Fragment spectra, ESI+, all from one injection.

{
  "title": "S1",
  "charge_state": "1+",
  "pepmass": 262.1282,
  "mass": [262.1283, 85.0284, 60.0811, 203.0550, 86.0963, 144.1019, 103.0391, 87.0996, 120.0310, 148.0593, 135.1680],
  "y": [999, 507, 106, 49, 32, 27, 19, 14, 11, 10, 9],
  "ann": ["C11H20NO6+ (precursor)", "C4H5O2+ (C7H15NO4 lost)", "C3H10N+", "C8H11O6+ (C3H9N lost)", "C5H12N+ (C6H8O6 lost)", "C7H14NO2+ (C4H6O4 lost)", "", "", "", "", ""]
}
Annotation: [M+H]+ of CAR 4:1;O2, C11H19NO6 (rule-based lipid annotation). Observed at 420 s.

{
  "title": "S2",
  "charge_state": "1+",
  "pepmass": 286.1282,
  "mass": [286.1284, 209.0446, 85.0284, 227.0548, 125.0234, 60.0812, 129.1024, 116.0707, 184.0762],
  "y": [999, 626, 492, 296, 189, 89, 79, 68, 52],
  "ann": ["C13H20NO6+ (precursor)", "C10H9O5+ (C3H11NO lost)", "C4H5O2+", "C10H11O6+ (C3H9N lost)", "C6H5O3+ (C7H15NO3 lost)", "C3H10N+", "", "C5H10NO2+ (C8H10O4 lost)", "C12H10NO+ (CH10O5 lost)"]
}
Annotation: The ion is C13H20NO6+. Observed at 421 s.

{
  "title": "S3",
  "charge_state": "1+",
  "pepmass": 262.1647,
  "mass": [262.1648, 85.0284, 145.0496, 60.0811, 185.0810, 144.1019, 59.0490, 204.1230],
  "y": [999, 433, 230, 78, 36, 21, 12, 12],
  "ann": ["C12H24NO5+ (precursor)", "C4H5O2+ (C8H19NO3 lost)", "C6H9O4+ (C6H15NO lost)", "C3H10N+", "C9H13O4+ (C3H11NO lost)", "C7H14NO2+ (C5H10O3 lost)", "", ""]
}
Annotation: [M+H]+ of CAR 5:0;O, C12H23NO5 (rule-based lipid annotation). Observed at 422 s.

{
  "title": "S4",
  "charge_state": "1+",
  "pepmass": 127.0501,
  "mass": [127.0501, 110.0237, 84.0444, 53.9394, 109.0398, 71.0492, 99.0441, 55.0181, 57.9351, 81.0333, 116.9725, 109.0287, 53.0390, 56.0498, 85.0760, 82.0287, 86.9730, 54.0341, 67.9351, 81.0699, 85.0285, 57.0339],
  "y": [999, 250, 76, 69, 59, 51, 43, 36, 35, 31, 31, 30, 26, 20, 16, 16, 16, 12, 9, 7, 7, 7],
  "ann": ["C5H7N2O2+ (precursor)", "C5H4NO2+ (NH3 lost)", "C4H6NO+ (HNCO lost)", "", "C5H5N2O+ (H2O lost)", "", "", "", "", "", "", "", "", "C3H6N+ (C2HNO2 lost)", "", "C4H4NO+ (CH3NO lost)", "", "C3H4N+ (C2H3NO2 lost)", "", "", "", ""]
}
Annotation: Formula C5H6N2O2, ion [M+H]+. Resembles Thymine (Cc1cnc(O)nc1O) but not peak for peak; possibly an isomer. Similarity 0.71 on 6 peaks. Observed at 424 s.

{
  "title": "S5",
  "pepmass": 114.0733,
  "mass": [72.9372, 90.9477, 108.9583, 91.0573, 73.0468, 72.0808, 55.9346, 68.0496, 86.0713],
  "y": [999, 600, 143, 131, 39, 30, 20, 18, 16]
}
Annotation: No annotation. Observed at 426 s.

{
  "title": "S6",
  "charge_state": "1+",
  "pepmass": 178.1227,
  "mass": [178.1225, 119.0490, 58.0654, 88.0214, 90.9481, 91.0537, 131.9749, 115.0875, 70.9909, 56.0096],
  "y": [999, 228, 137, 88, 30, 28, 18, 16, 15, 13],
  "ann": ["C11H16NO+ (precursor)", "C8H7O+ (C3H9N lost)", "C3H8N+ (C8H8O lost)", "", "", "C7H7+ (C4H9NO lost)", "", "", "", ""]
}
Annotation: The ion is C11H16NO+. Observed at 426 s.
Ranked candidates for C11H16NO [M]+: (3-formylphenyl)methyl-trimethylazanium, C[N+](C)(C)Cc1cccc(C=O)c1 0.34 | (2-formylphenyl)methyl-trimethylazanium, C[N+](C)(C)Cc1ccccc1C=O 0.27 | trimethyl(phenacyl)azanium, C[N+](C)(C)CC(=O)c1ccccc1 0.16 | (4-formylphenyl)methyl-trimethylazanium, C[N+](C)(C)Cc1ccc(C=O)cc1 0.04 | something else 0.19

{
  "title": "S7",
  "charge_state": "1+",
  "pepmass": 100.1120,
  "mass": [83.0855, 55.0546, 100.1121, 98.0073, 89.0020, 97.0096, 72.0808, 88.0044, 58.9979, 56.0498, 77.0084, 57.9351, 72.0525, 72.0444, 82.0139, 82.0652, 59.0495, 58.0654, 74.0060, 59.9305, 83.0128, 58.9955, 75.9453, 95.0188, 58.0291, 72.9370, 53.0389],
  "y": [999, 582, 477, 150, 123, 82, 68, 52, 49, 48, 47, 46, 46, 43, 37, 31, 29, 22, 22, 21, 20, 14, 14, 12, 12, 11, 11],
  "ann": ["C6H11+ (NH3 lost)", "C4H7+ (C2H7N lost)", "C6H14N+ (precursor)", "", "", "", "C4H10N+ (C2H4 lost)", "", "", "C3H6N+ (C3H8 lost)", "", "", "", "", "", "", "", "", "", "", "", "", "", "", "", "", ""]
}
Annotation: The ion is C6H14N+. Observed at 428 s.

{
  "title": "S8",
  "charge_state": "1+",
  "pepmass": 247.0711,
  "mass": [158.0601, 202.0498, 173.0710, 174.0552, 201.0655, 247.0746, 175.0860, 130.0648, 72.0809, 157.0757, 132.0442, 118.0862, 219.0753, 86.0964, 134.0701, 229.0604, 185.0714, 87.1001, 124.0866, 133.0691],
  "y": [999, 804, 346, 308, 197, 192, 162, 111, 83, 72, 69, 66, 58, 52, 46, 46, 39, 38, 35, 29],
  "ann": ["C10H8NO+ (C2H3NO3 lost)", "C11H8NO3+ (CH3NO lost)", "C10H9N2O+ (C2H2O3 lost)", "C10H8NO2+ (C2H3NO2 lost)", "C11H9N2O2+ (CH2O2 lost)", "", "C10H11N2O+ (C2O3 lost)", "C9H8N+ (C3H3NO4 lost)", "", "C10H9N2+ (C2H2O4 lost)", "C8H6NO+ (C4H5NO3 lost)", "", "", "", "", "C12H9N2O3+ (H2O lost)", "", "", "", ""]
}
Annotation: C12H11N2O4+; most likely C12H10N2O4 as [M+H]+. No structure assigned. Observed at 433 s.
Ranked candidates for C12H10N2O4 [M+H]+: O=C1NC2(C(=O)O)CCC(=O)N2c2ccccc21 0.15 | something else 0.85

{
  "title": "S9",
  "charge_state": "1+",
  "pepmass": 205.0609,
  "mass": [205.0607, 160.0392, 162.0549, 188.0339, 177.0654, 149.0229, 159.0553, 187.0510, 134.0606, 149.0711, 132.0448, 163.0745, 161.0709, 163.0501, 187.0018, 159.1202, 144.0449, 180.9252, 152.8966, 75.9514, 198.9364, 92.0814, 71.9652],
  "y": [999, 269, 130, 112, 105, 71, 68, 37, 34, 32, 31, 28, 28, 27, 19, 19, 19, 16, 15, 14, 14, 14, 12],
  "ann": ["C10H9N2O3+ (precursor)", "C9H6NO2+ (CH3NO lost)", "C9H8NO2+ (HNCO lost)", "C10H6NO3+ (NH3 lost)", "C9H9N2O2+ (CO lost)", "C8H5O3+ (C2H4N2 lost)", "C9H7N2O+ (CH2O2 lost)", "C10H7N2O2+ (H2O lost)", "C8H8NO+ (C2HNO2 lost)", "C8H9N2O+ (C2O2 lost)", "C8H6NO+ (C2H3NO2 lost)", "", "C9H9N2O+ (CO2 lost)", "C8H7N2O2+ (C2H2O lost)", "", "", "C9H6NO+ (CH3NO2 lost)", "", "", "", "", "", ""]
}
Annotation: C10H9N2O3+; most likely C10H8N2O3 as [M+H]+. No structure assigned. Observed at 434 s.

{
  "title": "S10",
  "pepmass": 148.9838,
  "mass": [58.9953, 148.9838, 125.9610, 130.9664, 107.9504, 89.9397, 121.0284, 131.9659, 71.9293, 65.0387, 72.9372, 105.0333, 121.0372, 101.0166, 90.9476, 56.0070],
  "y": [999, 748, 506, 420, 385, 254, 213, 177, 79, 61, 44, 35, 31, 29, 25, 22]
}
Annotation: No confident match or formula. Observed at 437 s.

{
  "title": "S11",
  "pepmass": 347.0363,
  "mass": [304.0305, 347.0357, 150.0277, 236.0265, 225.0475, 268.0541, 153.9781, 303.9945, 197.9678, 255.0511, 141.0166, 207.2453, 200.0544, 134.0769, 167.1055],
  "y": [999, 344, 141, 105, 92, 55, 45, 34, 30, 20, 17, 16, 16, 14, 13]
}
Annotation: No confident match or formula. Observed at 439 s.

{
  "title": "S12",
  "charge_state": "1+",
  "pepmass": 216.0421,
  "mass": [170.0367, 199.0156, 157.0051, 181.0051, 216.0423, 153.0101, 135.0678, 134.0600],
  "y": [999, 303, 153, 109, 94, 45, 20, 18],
  "ann": ["C8H9ClNO+ (CH2O2 lost)", "C9H8ClO3+ (NH3 lost)", "C7H6ClO2+ (C2H5NO lost)", "C9H6ClO2+ (H2O + NH3 lost)", "C9H11ClNO3+ (precursor)", "C8H6ClO+ (CH5NO2 lost)", "", "C8H8NO+ (CH3ClO2 lost)"]
}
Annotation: [M+H]+ of 3-Chlorotyrosine (C9H10ClNO3); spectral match. Oc1ccc(CC(N)C(=O)O)cc1Cl. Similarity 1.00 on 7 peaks. Observed at 440 s.

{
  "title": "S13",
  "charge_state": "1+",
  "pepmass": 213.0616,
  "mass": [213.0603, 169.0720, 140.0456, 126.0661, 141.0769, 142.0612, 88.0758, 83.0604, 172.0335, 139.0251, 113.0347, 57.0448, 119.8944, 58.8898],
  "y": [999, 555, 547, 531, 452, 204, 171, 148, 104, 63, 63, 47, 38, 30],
  "ann": ["C7H9N4O4+ (precursor)", "C6H9N4O2+ (CO2 lost)", "C5H6N3O2+ (C2H3NO2 lost)", "C5H8N3O+ (C2HNO3 lost)", "C5H9N4O+ (C2O3 lost)", "C5H8N3O2+ (C2HNO2 lost)", "", "C4H7N2+ (C3H2N2O4 lost)", "", "C4H3N4O2+ (C3H6O2 lost)", "C4H5N2O2+ (C3H4N2O2 lost)", "C2H5N2+ (C5H4N2O4 lost)", "", ""]
}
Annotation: C7H9N4O4+; most likely C7H8N4O4 as [M+H]+. No structure assigned. Observed at 441 s.

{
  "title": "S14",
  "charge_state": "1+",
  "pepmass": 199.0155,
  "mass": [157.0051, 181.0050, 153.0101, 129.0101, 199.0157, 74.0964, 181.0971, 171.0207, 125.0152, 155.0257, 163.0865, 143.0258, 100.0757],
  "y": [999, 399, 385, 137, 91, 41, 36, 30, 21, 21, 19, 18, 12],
  "ann": ["C7H6ClO2+ (C2H2O lost)", "C9H6ClO2+ (H2O lost)", "C8H6ClO+ (CH2O2 lost)", "C6H6ClO+ (C3H2O2 lost)", "C9H8ClO3+ (precursor)", "", "", "", "", "", "", "", ""]
}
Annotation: The ion is C9H8ClO3+. Observed at 441 s.

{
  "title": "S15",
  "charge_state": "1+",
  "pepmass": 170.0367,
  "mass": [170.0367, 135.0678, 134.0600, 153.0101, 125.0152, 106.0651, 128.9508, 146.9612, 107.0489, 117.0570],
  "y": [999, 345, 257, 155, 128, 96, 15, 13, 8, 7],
  "ann": ["C8H9ClNO+ (precursor)", "C8H9NO+•", "C8H8NO+ (HCl lost)", "C8H6ClO+ (NH3 lost)", "C7H6Cl+ (CH3NO lost)", "C7H8N+ (CHClO lost)", "", "", "", ""]
}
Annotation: The ion is C8H9ClNO+. Possibly formed in the source. Observed at 442 s.

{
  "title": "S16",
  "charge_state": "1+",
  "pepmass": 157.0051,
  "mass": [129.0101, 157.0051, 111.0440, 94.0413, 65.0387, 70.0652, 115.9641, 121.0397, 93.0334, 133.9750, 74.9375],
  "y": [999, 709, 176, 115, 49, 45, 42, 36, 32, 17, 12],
  "ann": ["C6H6ClO+ (CO lost)", "C7H6ClO2+ (precursor)", "", "C6H6O+•", "C5H5+ (C2HClO2 lost)", "", "", "", "", "", ""]
}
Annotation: C7H6ClO2+; most likely C7H5ClO2 as [M+H]+. No structure assigned. Observed at 443 s.

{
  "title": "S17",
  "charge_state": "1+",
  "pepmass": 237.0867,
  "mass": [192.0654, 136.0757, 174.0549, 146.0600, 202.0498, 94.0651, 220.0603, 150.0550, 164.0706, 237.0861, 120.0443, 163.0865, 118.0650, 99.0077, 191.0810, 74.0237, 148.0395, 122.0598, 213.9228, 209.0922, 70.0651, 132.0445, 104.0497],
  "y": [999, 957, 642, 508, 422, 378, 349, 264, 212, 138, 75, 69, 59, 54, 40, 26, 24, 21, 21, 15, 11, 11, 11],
  "ann": ["C10H10NO3+ (CH3NO lost)", "C8H10NO+ (C3H3NO3 lost)", "C10H8NO2+ (CH5NO2 lost)", "C9H8NO+ (C2H5NO3 lost)", "C11H8NO3+ (H2O + NH3 lost)", "C6H8N+ (C5H5NO4 lost)", "C11H10NO4+ (NH3 lost)", "C8H8NO2+ (piece *C(=O)c1ccccc1NC=O)", "C9H10NO2+ (piece *CC(=O)c1ccccc1NC=O)", "C11H13N2O4+ (precursor)", "C7H6NO+ (piece *c1ccccc1NC=O)", "C9H11N2O+ (C2H2O3 lost)", "C8H8N+ (C3H5NO4 lost)", "C4H3O3+ (C7H10N2O lost)", "C10H11N2O2+ (CH2O2 lost)", "C2H4NO2+ (C9H9NO2 lost)", "C8H6NO2+ (piece *C(=O)c1ccccc1NC=O)", "C7H8NO+ (piece *c1ccccc1NC=O)", "", "", "C4H8N+ (C7H5NO4 lost)", "C8H6NO+ (C3H7NO3 lost)", "C7H6N+ (C4H7NO4 lost)"]
}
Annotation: Putatively Formylkynurenine (C11H12N2O4, [M+H]+): NC(CC(=O)c1ccccc1NC=O)C(=O)O Stereochemistry is not determined. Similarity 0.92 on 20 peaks. Observed at 445 s.

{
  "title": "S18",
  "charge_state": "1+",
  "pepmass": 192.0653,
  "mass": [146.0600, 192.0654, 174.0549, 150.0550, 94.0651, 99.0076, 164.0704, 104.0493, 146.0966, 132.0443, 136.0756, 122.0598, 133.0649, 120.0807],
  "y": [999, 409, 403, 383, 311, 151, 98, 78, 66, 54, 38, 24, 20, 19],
  "ann": ["C9H8NO+ (CH2O2 lost)", "C10H10NO3+ (precursor)", "C10H8NO2+ (H2O lost)", "C8H8NO2+ (C2H2O lost)", "C6H8N+ (C4H2O3 lost)", "C4H3O3+ (C6H7N lost)", "C9H10NO2+ (CO lost)", "C7H6N+ (C3H4O3 lost)", "", "C8H6NO+ (C2H4O2 lost)", "", "", "", ""]
}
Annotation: The ion is C10H10NO3+. Possibly formed in the source. Observed at 447 s.

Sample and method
Sample origin: Homo sapiens
Sample: material: cord serum; method: LC-MS/MS positive, data-dependent MS2 setting IE1
Dataset: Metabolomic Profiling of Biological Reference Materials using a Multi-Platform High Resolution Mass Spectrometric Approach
Keywords: Metabolomics, Biofluid
MassIVE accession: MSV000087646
